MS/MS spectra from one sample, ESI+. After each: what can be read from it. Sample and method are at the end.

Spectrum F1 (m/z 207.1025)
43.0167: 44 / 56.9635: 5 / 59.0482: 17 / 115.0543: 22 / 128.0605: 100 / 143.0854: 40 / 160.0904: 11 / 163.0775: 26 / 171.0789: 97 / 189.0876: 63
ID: The ion is C12H15O3+. Retention time: 2.5 min.
Assigned peaks: 171.0789 = C12H11O+ (2 H2O lost) | 143.0854 = C11H11+ (CH2O2 + H2O lost) | 128.0605 = C10H8+• | 115.0543 = C9H7+ (C3H8O3 lost) | 59.0482 = C3H7O+ | 43.0167 = C2H3O+
Possible structures for C12H14O3 [M+H]+ (probability): 3-(3-hydroxybutyl)-3H-2-benzofuran-1-one, CC(O)CCC1OC(=O)c2ccccc21: 7% | 5-ethyl-8-hydroxy-3-methyl-3,4-dihydroisochromen-1-one, CCc1ccc(O)c2c1CC(C)OC2=O: 5% | something else: 88%

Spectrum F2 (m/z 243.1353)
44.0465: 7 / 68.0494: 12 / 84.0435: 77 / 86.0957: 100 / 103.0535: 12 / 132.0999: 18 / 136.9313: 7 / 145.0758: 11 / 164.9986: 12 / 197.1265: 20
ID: The ion is C11H19N2O4+. Likely class: Carboxylic acids and derivatives. Retention time: 2.6 min.
Assigned peaks: 197.1265 = C10H17N2O2+ (CH2O2 lost) | 145.0758 = C9H9N2+ (C2H10O4 lost) | 103.0535 = C8H7+ | 86.0957 = C5H12N+ | 84.0435 = C4H6NO+ | 68.0494 = C4H6N+

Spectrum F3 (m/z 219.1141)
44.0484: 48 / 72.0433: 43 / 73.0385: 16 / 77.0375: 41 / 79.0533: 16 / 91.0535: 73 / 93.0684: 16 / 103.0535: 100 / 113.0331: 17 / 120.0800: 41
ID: Likely formula C12H14N2O2 ([M+H]+, ion C12H15N2O2+). Likely class: Carboxylic acids and derivatives. Retention time: 2.6 min.
Assigned peaks: 120.0800 = C8H10N+ (C4H5NO2 lost) | 113.0331 = C4H5N2O2+ | 103.0535 = C8H7+ | 93.0684 = C7H9+ | 91.0535 = C7H7+ | 79.0533 = C6H7+ | 77.0375 = C6H5+ | 73.0385 = C2H5N2O+ | 72.0433 = C3H6NO+ | 44.0484 = C2H6N+
Possible structures for C12H14N2O2 [M+H]+ (probability): 3-benzyl-1-methylpiperazine-2,5-dione, CN1CC(=O)NC(Cc2ccccc2)C1=O: 49% | Cyclo(L-Phe-Ala), CC1NC(=O)C(Cc2ccccc2)NC1=O: 17% | something else: 34%

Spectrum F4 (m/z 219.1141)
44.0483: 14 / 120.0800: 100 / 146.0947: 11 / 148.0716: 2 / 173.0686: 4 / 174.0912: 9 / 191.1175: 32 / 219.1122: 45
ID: The ion is C12H15N2O2+. Likely class: Carboxylic acids and derivatives. Retention time: 2.6 min.
Assigned peaks: 219.1122 = C12H15N2O2+ (precursor) | 191.1175 = C11H15N2O+ (CO lost) | 146.0947 = C10H12N+ (C2H3NO2 lost) | 120.0800 = C8H10N+ (C4H5NO2 lost) | 44.0483 = C2H6N+
Possible structures for C12H14N2O2 [M+H]+ (probability): Cyclo(L-Phe-Ala), CC1NC(=O)C(Cc2ccccc2)NC1=O: 46% | something else: 54%

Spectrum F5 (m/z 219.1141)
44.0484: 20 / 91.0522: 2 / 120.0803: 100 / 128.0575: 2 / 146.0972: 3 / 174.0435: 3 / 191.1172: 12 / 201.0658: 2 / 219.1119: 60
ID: The ion is C12H15N2O2+. Likely class: Carboxylic acids and derivatives. Retention time: 2.7 min.
Assigned peaks: 219.1119 = C12H15N2O2+ (precursor) | 191.1172 = C11H15N2O+ (CO lost) | 120.0803 = C8H10N+ (C4H5NO2 lost) | 44.0484 = C2H6N+
Possible structures for C12H14N2O2 [M+H]+ (probability): Cyclo(L-Phe-Ala), CC1NC(=O)C(Cc2ccccc2)NC1=O: 46% | something else: 54%

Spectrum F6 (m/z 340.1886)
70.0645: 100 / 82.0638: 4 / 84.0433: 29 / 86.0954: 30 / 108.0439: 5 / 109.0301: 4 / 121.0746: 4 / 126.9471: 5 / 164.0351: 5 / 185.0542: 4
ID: The ion is C16H26N3O5+. Retention time: 2.6 min.
Assigned peaks: 108.0439 = C6H6NO+ | 86.0954 = C5H12N+ | 84.0433 = C4H6NO+ | 82.0638 = C5H8N+ | 70.0645 = C4H8N+

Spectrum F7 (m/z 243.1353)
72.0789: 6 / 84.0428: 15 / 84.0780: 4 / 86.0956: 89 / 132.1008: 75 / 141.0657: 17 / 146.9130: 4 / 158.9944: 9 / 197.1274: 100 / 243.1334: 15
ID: Likely formula C11H18N2O4 ([M+H]+, ion C11H19N2O4+). Likely class: Carboxylic acids and derivatives. Retention time: 2.6 min.
Assigned peaks: 243.1334 = C11H19N2O4+ (precursor) | 197.1274 = C10H17N2O2+ (CH2O2 lost) | 141.0657 = C6H9N2O2+ | 132.1008 = C6H14NO2+ | 86.0956 = C5H12N+ | 84.0428 = C4H6NO+
Possible structures for C11H18N2O4 [M+H]+ (probability): 3-(5-butan-2-yl-3,6-dioxopiperazin-2-yl)propanoic acid, CCC(C)C1NC(=O)C(CCC(=O)O)NC1=O: 7% | PyroglutamylIsoleucine, CCC(C)C(NC(=O)C1CCC(=O)N1)C(=O)O: 6% | Pyroglutamylleucine, CC(C)CC(NC(=O)C1CCC(=O)N1)C(=O)O: 5% | something else: 82%

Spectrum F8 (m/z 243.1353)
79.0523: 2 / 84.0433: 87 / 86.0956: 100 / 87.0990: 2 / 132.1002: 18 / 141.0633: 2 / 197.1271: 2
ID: The ion is C11H19N2O4+. Likely class: Carboxylic acids and derivatives. Retention time: 2.5 min.
Assigned peaks: 132.1002 = C6H14NO2+ | 86.0956 = C5H12N+ | 84.0433 = C4H6NO+

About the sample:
Source: Aspergillus christenseniae
Acquired on: 6545 Q-TOF LC/MS
Sample metadata: setting: agar plate screening; strain: IBT 22043; medium: malt extract autolysate agar (Oxoid)
Study: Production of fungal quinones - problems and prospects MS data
